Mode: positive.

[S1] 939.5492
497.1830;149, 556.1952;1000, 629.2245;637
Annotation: Not annotated. tR 5.5 min.

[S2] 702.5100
79.0544;72 <C6H7+>, 81.0701;152 <C6H9+>, 83.0857;75 <C6H11+>,
93.0699;107 <C7H9+>, 95.0856;189 <C7H11+>, 107.0855;81 <C8H11+>,
109.1012;99 <C8H13+>, 121.1012;83 <C9H13+>, 169.0262;83 <C4H10O5P+>,
573.4881;1000 <C37H65O4+>
Annotation: The ion is C38H73NO8P+. tR 5.5 min.

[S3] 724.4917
79.0544;237 <C6H7+>, 81.0701;231 <C6H9+>, 91.0543;108 <C7H7+>,
93.0699;317 <C7H9+>, 95.0856;223 <C7H11+>, 105.0700;105 <C8H9+>,
107.0855;234 <C8H11+>, 121.1012;216 <C9H13+>, 135.1168;143 <C10H15+>,
595.4723;1000
Annotation: The ion is C38H72NNaO8P+. Another ion of the same compound would help confirm this. tR 5.4 min.

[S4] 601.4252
93.0699;628 <C7H9+>, 105.0700;642 <C8H9+>, 107.0855;821 <C8H11+>,
119.0856;807 <C9H11+>, 121.1012;1000 <C9H13+>, 133.1012;677 <C10H13+>,
145.1013;974 <C11H13+>, 157.1013;703 <C12H13+>, 167.1068;562 <C10H15O2+>,
171.1168;526 <C13H15+>
Annotation: The ion is C40H57O4+. tR 5.5 min.

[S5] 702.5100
79.0544;82 <C6H7+>, 81.0701;175 <C6H9+>, 85.1013;73 <C6H13+>,
93.0699;117 <C7H9+>, 95.0856;183 <C7H11+>, 107.0855;66 <C8H11+>,
109.1013;93 <C8H13+>, 121.1013;87 <C9H13+>, 169.0261;74 <C4H10O5P+>,
573.4882;1000 <C37H65O4+>
Annotation: The ion is C38H73NO8P+. Class: Glycerophospholipids. tR 5.3 min.

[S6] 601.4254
93.0700;472 <C7H9+>, 105.0699;608 <C8H9+>, 107.0855;588 <C8H11+>,
119.0856;930 <C9H11+>, 121.1012;516 <C9H13+>, 133.1012;770 <C10H13+>,
145.1012;1000 <C11H13+>, 157.1013;572 <C12H13+>, 159.1171;530 <C12H15+>,
171.1169;481 <C13H15+>
Annotation: The ion is C40H57O4+. tR 6.0 min.

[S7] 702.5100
79.0544;72 <C6H7+>, 81.0701;190 <C6H9+>, 83.0857;72 <C6H11+>,
93.0701;114 <C7H9+>, 95.0856;171 <C7H11+>, 107.0855;74 <C8H11+>,
109.1012;116 <C8H13+>, 121.1014;85 <C9H13+>, 169.0259;76 <C4H10O5P+>,
573.4880;1000 <C37H65O4+>
Annotation: The ion is C38H73NO8P+. tR 5.8 min.

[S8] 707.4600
79.0545;89 <C6H7+>, 81.0701;261 <C6H9+>, 93.0700;260 <C7H9+>,
95.0857;175 <C7H11+>, 121.1011;87 <C9H13+>, 134.9818;1000 <CH5NaO4P+>,
573.4852;169 <C35H66NaO4+>, 578.5212;335, 595.4708;988,
707.4589;289 <C38H69NaO8P+ (precursor)>
Annotation: C38H69NaO8P+; most likely C38H69O8P as [M+Na]+. No structure assigned. tR 5.6 min.
Candidates for C38H69O8P [M+Na]+, with the chance of each: CCC=CCC=CCC=CCCCCCCCC(=O)OC(COC(=O)CCCCCCCCCCCCCCC)COP(=O)(O)OC, p=30% | CCC=CCC=CCC=CCCCCCCCC(=O)OCC(COP(=O)(O)OC)OC(=O)CCCCCCCCCCCCCCC (in silico), p=4% | CCCCC=CCC=CCCCCCCCC(=O)OC(COC(=O)CCCCCCCC=CCCCCCCC)COP(=O)(O)OC, p=3% | other, p=63%

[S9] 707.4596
81.0700;128 <C6H9+>, 93.0701;196 <C7H9+>, 95.0855;184 <C7H11+>,
107.0856;129 <C8H11+>, 121.1014;115 <C9H13+>, 134.9818;903 <CH5NaO4P+>,
573.4923;185, 578.5208;192, 595.4699;1000,
707.4604;217 <C38H69NaO8P+ (precursor)>
Annotation: C38H69NaO8P+; most likely C38H69O8P as [M+Na]+. No structure assigned. tR 5.5 min.
Candidates for C38H69O8P [M+Na]+, with the chance of each: CCC=CCC=CCC=CCCCCCCCC(=O)OC(COC(=O)CCCCCCCCCCCCCCC)COP(=O)(O)OC, p=30% | CCC=CCC=CCC=CCCCCCCCC(=O)OCC(COP(=O)(O)OC)OC(=O)CCCCCCCCCCCCCCC (in silico), p=4% | CCCCC=CCC=CCCCCCCCC(=O)OC(COC(=O)CCCCCCCC=CCCCCCCC)COP(=O)(O)OC, p=3% | other, p=63%

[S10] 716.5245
81.0701;210 <C6H9+>, 93.0700;163 <C7H9+>, 95.0854;247 <C7H11+>,
109.1013;128 <C8H13+>, 121.1015;59 <C9H13+>, 135.1164;120 <C10H15+>,
169.0258;181 <C4H10O5P+>, 184.0734;165 <C5H15NO4P+>, 573.4878;1000 <C37H65O4+>,
575.5043;253 <C37H67O4+>
Annotation: The ion is C39H75NO8P+. tR 5.7 min.

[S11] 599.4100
107.0855;437 <C8H11+>, 119.0855;455 <C9H11+>, 121.1011;459 <C9H13+>,
145.1011;405 <C11H13+>, 157.1011;418 <C12H13+>, 165.0911;676 <C10H13O2+>,
167.1070;493 <C10H15O2+>, 221.1537;1000 <C14H21O2+>, 507.3471;728 <C33H47O4+ loss of C7H8>,
599.4124;853 <C40H55O4+ (precursor)>
Annotation: The ion is C40H55O4+. tR 5.4 min.

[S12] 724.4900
79.0544;196 <C6H7+>, 81.0701;179 <C6H9+>, 91.0542;92 <C7H7+>,
93.0700;289 <C7H9+>, 95.0856;236 <C7H11+>, 107.0855;158 <C8H11+>,
109.1013;101 <C8H13+>, 121.1011;195 <C9H13+>, 135.1167;104 <C10H15+>,
595.4727;1000
Annotation: The ion is C38H72NNaO8P+. Another ion of the same compound would help confirm this. tR 5.6 min.

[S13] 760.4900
81.0702;141 <C6H9+>, 83.0858;138 <C6H11+>, 86.0965;104 <C5H12N+>,
93.0700;122 <C7H9+>, 95.0855;102 <C7H11+>, 97.1012;133 <C7H13+>,
121.1012;86 <C9H13+>, 184.0734;957, 236.1496;138 <C10H22NO5+>,
571.4725;1000
Annotation: The ion is C41H72NNaO8P+. Another ion of the same compound would help confirm this. tR 5.4 min.

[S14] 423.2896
105.0699;687 <C8H9+>, 107.0856;559 <C8H11+>, 111.0805;443 <C7H11O+>,
119.0859;557 <C9H11+>, 137.0961;548 <C9H13O+>, 145.1011;513 <C11H13+>,
157.1014;633 <C12H13+>, 165.0914;884 <C10H13O2+>, 169.1013;371 <C13H13+>,
221.1537;1000 <C14H21O2+>
Annotation: The ion is C28H39O3+. tR 5.3 min.

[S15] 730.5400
81.0700;165 <C6H9+>, 86.0966;116 <C5H12N+>, 93.0700;158 <C7H9+>,
95.0856;252 <C7H11+>, 109.1009;135 <C8H13+>, 121.1012;116 <C9H13+>,
169.0262;133 <C4H10O5P+>, 184.0734;1000 <C5H15NO4P+>, 573.4879;989 <C37H65O4+>,
601.5189;348 <C39H69O4+>
Annotation: The ion is C40H77NO8P+. Class: Glycerophospholipids. tR 5.6 min.

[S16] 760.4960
81.0701;117 <C6H9+>, 83.0857;136 <C6H11+>, 86.0965;123 <C5H12N+>,
93.0700;112 <C7H9+>, 95.0856;107 <C7H11+>, 97.1012;134 <C7H13+>,
121.1012;77 <C9H13+>, 184.0734;905 <C5H15NO4P+>, 236.1495;125 <C10H22NO5+>,
571.4728;1000 <C37H63O4+>
Annotation: Level 4: C43H71NO8P+. tR 5.5 min.

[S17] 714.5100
79.0544;150 <C6H7+>, 81.0700;229 <C6H9+>, 93.0699;177 <C7H9+>,
95.0856;258 <C7H11+>, 107.0855;80 <C8H11+>, 109.1016;143 <C8H13+>,
121.1012;114 <C9H13+>, 135.1165;76 <C10H15+>, 304.2639;71 <C20H34NO+>,
573.4882;1000 <C37H65O4+>
Annotation: Level 3: PE 34:3 | C39H72NO8P | [M+H]+. tR 5.6 min.

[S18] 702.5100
79.0546;86 <C6H7+>, 81.0701;141 <C6H9+>, 83.0856;66 <C6H11+>,
93.0699;92 <C7H9+>, 95.0856;171 <C7H11+>, 107.0854;71 <C8H11+>,
109.1014;108 <C8H13+>, 121.1011;96 <C9H13+>, 169.0260;74 <C4H10O5P+>,
573.4879;1000 <C37H65O4+>
Annotation: The ion is C38H73NO8P+. tR 6.0 min.

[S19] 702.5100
81.0702;139 <C6H9+>, 83.0859;60 <C6H11+>, 93.0699;114 <C7H9+>,
95.0857;156 <C7H11+>, 107.0858;60 <C8H11+>, 109.1013;112 <C8H13+>,
121.1011;72 <C9H13+>, 135.1168;62 <C10H15+>, 169.0260;65 <C4H10O5P+>,
573.4882;1000 <C37H65O4+>
Annotation: The ion is C38H73NO8P+. tR 6.0 min.

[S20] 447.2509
79.0544;166 <C6H7+>, 81.0701;363 <C6H9+>, 93.0700;250 <C7H9+>,
95.0857;321 <C7H11+>, 109.1013;207 <C8H13+>, 112.9999;675 <CH6O4P+>,
121.1010;204 <C9H13+>, 169.0262;584 <C4H10O5P+>, 261.2213;281 <C18H29O+>,
335.2583;1000 <C21H35O3+>
Annotation: C22H40O7P+; most likely C22H39O7P as [M+H]+. No structure assigned. tR 5.1 min.
Candidates for C22H39O7P [M+H]+, with the chance of each: CCC=CCC=CCC=CCCCCCCCC(=O)OCC(O)COP(=O)(O)OC (in silico), p=11% | CCC=CCC=CCC=CCCCCCCCC(=O)OC(CO)COP(=O)(O)OC (in silico), p=4% | other, p=85%

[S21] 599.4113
119.0856;369 <C9H11+>, 121.1013;520 <C9H13+>, 133.1016;312 <C10H13+>,
157.1011;352 <C12H13+>, 165.0913;512 <C10H13O2+>, 171.1167;310 <C13H15+>,
221.1535;716 <C14H21O2+>, 233.1540;580 <C15H21O2+>, 507.3479;980 <C33H47O4+ loss of C7H8>,
599.4095;1000 <C40H55O4+ (precursor)>
Annotation: The ion is C40H55O4+. tR 5.1 min.

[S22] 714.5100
79.0546;125 <C6H7+>, 81.0700;168 <C6H9+>, 83.0859;53 <C6H11+>,
93.0700;126 <C7H9+>, 95.0856;240 <C7H11+>, 109.1014;128 <C8H13+>,
121.1011;116 <C9H13+>, 573.4886;1000 <C37H65O4+>, 599.5021;62
Annotation: Fragments are those of a phosphatidylethanolamine. Mass fits PE 34:3, C39H72NO8P, as [M+H]+. tR 5.3 min.

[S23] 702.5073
79.0545;85 <C6H7+>, 81.0701;167 <C6H9+>, 83.0857;70 <C6H11+>,
93.0699;120 <C7H9+>, 95.0856;198 <C7H11+>, 107.0856;73 <C8H11+>,
109.1012;106 <C8H13+>, 121.1012;94 <C9H13+>, 169.0261;79 <C4H10O5P+>,
573.4881;1000 <C37H65O4+>
Annotation: The ion is C38H73NO8P+. tR 5.6 min.

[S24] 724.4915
79.0545;235 <C6H7+>, 81.0701;235 <C6H9+>, 91.0543;133 <C7H7+>,
93.0699;348 <C7H9+>, 95.0855;222 <C7H11+>, 107.0856;193 <C8H11+>,
119.0856;97 <C9H11+>, 121.1012;246 <C9H13+>, 135.1169;155 <C10H15+>,
595.4725;1000
Annotation: The ion is C38H72NNaO8P+. Another ion of the same compound would help confirm this. tR 5.5 min.

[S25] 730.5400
79.0545;67 <C6H7+>, 81.0700;120 <C6H9+>, 86.0965;76 <C5H12N+>,
93.0699;103 <C7H9+>, 95.0855;169 <C7H11+>, 121.1012;97 <C9H13+>,
169.0268;90 <C4H10O5P+>, 184.0734;1000 <C5H15NO4P+>, 573.4880;593 <C37H65O4+>,
601.5174;233 <C39H69O4+>
Annotation: Fragments are those of a phosphatidylcholine. Mass fits PC 32:2, C40H76NO8P, as [M+H]+. tR 5.6 min.

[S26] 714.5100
79.0544;75 <C6H7+>, 81.0700;185 <C6H9+>, 83.0856;93 <C6H11+>,
93.0699;110 <C7H9+>, 95.0856;206 <C7H11+>, 107.0855;62 <C8H11+>,
109.1012;96 <C8H13+>, 121.1013;74 <C9H13+>, 573.4880;1000 <C37H65O4+>
Annotation: phosphatidylethanolamine; PE 34:3; C39H72NO8P; [M+H]+. tR 5.5 min.

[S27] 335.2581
79.0544;215 <C6H7+>, 81.0700;573 <C6H9+>, 91.0544;109 <C7H7+>,
93.0699;275 <C7H9+>, 95.0856;605 <C7H11+>, 107.0855;308 <C8H11+>,
109.1014;302 <C8H13+>, 121.1013;225 <C9H13+>, 135.1167;256 <C10H15+>,
335.2578;1000 <C21H35O3+ (precursor)>
Annotation: The ion is C21H35O3+. tR 5.1 min.

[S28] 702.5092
79.0545;68 <C6H7+>, 81.0701;173 <C6H9+>, 83.0858;71 <C6H11+>,
93.0699;122 <C7H9+>, 95.0856;205 <C7H11+>, 107.0857;76 <C8H11+>,
109.1013;110 <C8H13+>, 121.1013;76 <C9H13+>, 169.0260;86 <C4H10O5P+>,
573.4884;1000 <C37H65O4+>
Annotation: The ion is C38H73NO8P+. tR 5.2 min.

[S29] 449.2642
81.0700;295 <C6H9+>, 93.0702;133 <C7H9+>, 95.0856;209 <C7H11+>,
109.1012;129 <C8H13+>, 112.9999;786 <CH6O4P+>, 119.0857;69 <C9H11+>,
121.1014;61 <C9H13+>, 169.0259;824 <C4H10O5P+>, 263.2373;69 <C18H31O+>,
337.2738;1000 <C21H37O3+>
Annotation: C22H42O7P+; most likely C22H41O7P as [M+H]+. No structure assigned. tR 5.2 min.
Candidates for C22H41O7P [M+H]+, with the chance of each: CCCCCC=CCC=CCCCCCCCC(=O)OCC(O)COP(=O)(O)OC, p=44% | CCCCCC=CCC=CCCCCCCCC(=O)OC(CO)COP(=O)(O)OC (in silico), p=5% | other, p=51%

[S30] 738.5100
81.0701;338 <C6H9+>, 95.0856;303 <C7H11+>, 236.1493;467 <C10H22NO5+>,
304.2639;1000 <C20H34NO+>, 306.2791;954 <C20H36NO+>, 335.2570;275 <C21H35O3+>,
337.2740;296 <C21H37O3+>, 549.4864;328 <C35H65O4+>, 595.4708;445,
597.4904;257 <C39H65O4+>
Annotation: C41H73NO8P+; most likely C41H72NO8P as [M+H]+. No structure assigned. tR 5.5 min.
Candidates for C41H72NO8P [M+H]+, with the chance of each: CCC=CCC=CCC=CCCCCCCCC(=O)OCC(O)COP(=O)(O)OCCNC(=O)CCCCCCCC=CCC=CCCCCC, p=30% | other, p=70%

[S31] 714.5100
79.0545;84 <C6H7+>, 81.0700;181 <C6H9+>, 83.0859;70 <C6H11+>,
93.0700;145 <C7H9+>, 95.0855;273 <C7H11+>, 107.0857;73 <C8H11+>,
109.1012;109 <C8H13+>, 121.1013;118 <C9H13+>, 573.4884;1000 <C37H65O4+>
Annotation: [M+H]+ of PE 34:3, C39H72NO8P (rule-based lipid annotation). tR 5.6 min.

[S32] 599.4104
93.0699;282 <C7H9+>, 107.0856;355 <C8H11+>, 119.0854;342 <C9H11+>,
121.1012;327 <C9H13+>, 145.1012;287 <C11H13+>, 157.1013;321 <C12H13+>,
165.0911;325 <C10H13O2+>, 221.1534;578 <C14H21O2+>, 507.3471;1000 <C33H47O4+ loss of C7H8>,
599.4106;940 <C40H55O4+ (precursor)>
Annotation: The ion is C40H55O4+. tR 5.3 min.

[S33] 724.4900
79.0544;187 <C6H7+>, 81.0702;215 <C6H9+>, 93.0699;386 <C7H9+>,
95.0853;249 <C7H11+>, 107.0856;201 <C8H11+>, 121.1012;207 <C9H13+>,
133.1020;118 <C10H13+>, 135.1167;147 <C10H15+>, 261.2214;125 <C18H29O+>,
595.4719;1000
Annotation: The ion is C38H72NNaO8P+. Another ion of the same compound would help confirm this. tR 5.7 min.

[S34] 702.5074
79.0545;98 <C6H7+>, 81.0701;203 <C6H9+>, 83.0858;95 <C6H11+>,
93.0699;148 <C7H9+>, 95.0857;231 <C7H11+>, 107.0854;77 <C8H11+>,
109.1012;135 <C8H13+>, 121.1013;101 <C9H13+>, 169.0263;105 <C4H10O5P+>,
573.4884;1000 <C37H65O4+>
Annotation: The ion is C38H73NO8P+. tR 5.7 min.

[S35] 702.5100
79.0546;43 <C6H7+>, 81.0700;157 <C6H9+>, 93.0701;95 <C7H9+>,
95.0857;161 <C7H11+>, 107.0856;44 <C8H11+>, 109.1011;81 <C8H13+>,
133.1012;45 <C10H13+>, 169.0261;85 <C4H10O5P+>, 573.4881;1000 <C37H65O4+>,
590.4483;50
Annotation: The ion is C38H73NO8P+. Class: Glycerophospholipids. tR 5.9 min.

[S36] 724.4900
79.0545;238 <C6H7+>, 81.0701;174 <C6H9+>, 91.0543;80 <C7H7+>,
93.0701;317 <C7H9+>, 95.0857;198 <C7H11+>, 105.0700;138 <C8H9+>,
107.0857;193 <C8H11+>, 119.0854;131 <C9H11+>, 121.1012;152 <C9H13+>,
595.4732;1000 <C35H66NO4P+•>
Annotation: The ion is C38H72NNaO8P+. Another ion of the same compound would help confirm this. tR 5.7 min.

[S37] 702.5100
79.0545;80 <C6H7+>, 81.0701;168 <C6H9+>, 83.0857;61 <C6H11+>,
93.0700;123 <C7H9+>, 95.0856;188 <C7H11+>, 107.0856;72 <C8H11+>,
109.1013;109 <C8H13+>, 121.1012;86 <C9H13+>, 169.0261;81 <C4H10O5P+>,
573.4883;1000 <C37H65O4+>
Annotation: The ion is C38H73NO8P+. tR 5.4 min.

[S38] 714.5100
79.0544;161 <C6H7+>, 81.0701;278 <C6H9+>, 83.0859;78 <C6H11+>,
93.0701;203 <C7H9+>, 95.0856;256 <C7H11+>, 107.0856;62 <C8H11+>,
109.1015;162 <C8H13+>, 121.1013;74 <C9H13+>, 573.4878;1000 <C37H65O4+>,
599.4996;72
Annotation: PE 34:3, C39H72NO8P, [M+H]+; phosphatidylethanolamine by its class-specific fragments. tR 5.3 min.

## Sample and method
Sample origin: Cucumis melo
MS platform: q-exactive
Material: leaf
Treatment: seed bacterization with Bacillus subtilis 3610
Time: 45 days plant
Data set: Bacterized plants 2 - control and 3610
